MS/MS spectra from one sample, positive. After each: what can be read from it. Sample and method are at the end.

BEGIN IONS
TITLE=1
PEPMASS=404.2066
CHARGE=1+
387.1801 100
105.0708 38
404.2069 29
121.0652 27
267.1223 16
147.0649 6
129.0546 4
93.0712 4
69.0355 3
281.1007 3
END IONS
Likely formula C22H26O6 ([M+NH4]+, ion C22H30NO6+). (p = 0.99). Retention 0.6 min.
Annotated peaks: 404.2069 C22H30NO6+ (precursor) | 387.1801 C22H27O6+ | 267.1223 C14H19O5+ | 147.0649 C6H11O4+ | 129.0546 C6H9O3+ | 121.0652 C8H9O+ | 105.0708 C8H9+
Structure candidates for C22H26O6 [M+NH4]+, most likely first: Cc1ccc(C2OC3COC(c4ccc(C)cc4)OC3C(C(O)CO)O2)cc1: 47% | Cc1cccc(C2OC3COC(c4cccc(C)c4)OC3C(C(O)CO)O2)c1: 6% | Cc1ccccc1C1OC2COC(c3ccccc3C)OC2C(C(O)CO)O1: 5% | Cc1ccc(C2OCC(C3OC(c4ccc(C)cc4)OC3C(O)CO)O2)cc1: 4% | other: 38%

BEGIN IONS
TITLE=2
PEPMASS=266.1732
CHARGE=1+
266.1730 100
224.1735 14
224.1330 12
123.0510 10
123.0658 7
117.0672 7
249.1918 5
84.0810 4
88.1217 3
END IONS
Composition C13H25NNaO3+; not identified further. Another ion of the same compound would help confirm this. (p = 0.90). Retention 3.2 min.
Annotated peaks: 266.1730 C13H25NNaO3+ (precursor) | 84.0810 C5H10N+

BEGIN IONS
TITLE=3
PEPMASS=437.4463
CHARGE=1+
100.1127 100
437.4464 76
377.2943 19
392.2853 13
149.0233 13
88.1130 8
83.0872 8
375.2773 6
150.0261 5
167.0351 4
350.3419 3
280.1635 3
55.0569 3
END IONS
Likely formula C28H56N2O ([M+H]+, ion C28H57N2O+). (p = 0.96). Retention 4.5 min.
Annotated peaks: 437.4464 C28H57N2O+ (precursor) | 100.1127 C6H14N+ | 88.1130 C5H14N+

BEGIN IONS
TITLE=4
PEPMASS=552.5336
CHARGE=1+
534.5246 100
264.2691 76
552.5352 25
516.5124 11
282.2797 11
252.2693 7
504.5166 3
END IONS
Fragments are those of a ceramide. Mass fits Cer 18:1;O2/17:0, C35H69NO3, as [M+H]+. Double-bond positions are not determined. Retention 7.2 min.
Annotated peaks: 552.5352 C35H70NO3+ (precursor) | 534.5246 C35H68NO2+ | 516.5124 C35H66NO+ | 282.2797 C18H36NO+ | 264.2691 C18H34N+ | 252.2693 C17H34N+

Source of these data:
Sample origin: Rattus norvegicus
Sample: material: lipid standards; method: RP LC-QTOF
Project: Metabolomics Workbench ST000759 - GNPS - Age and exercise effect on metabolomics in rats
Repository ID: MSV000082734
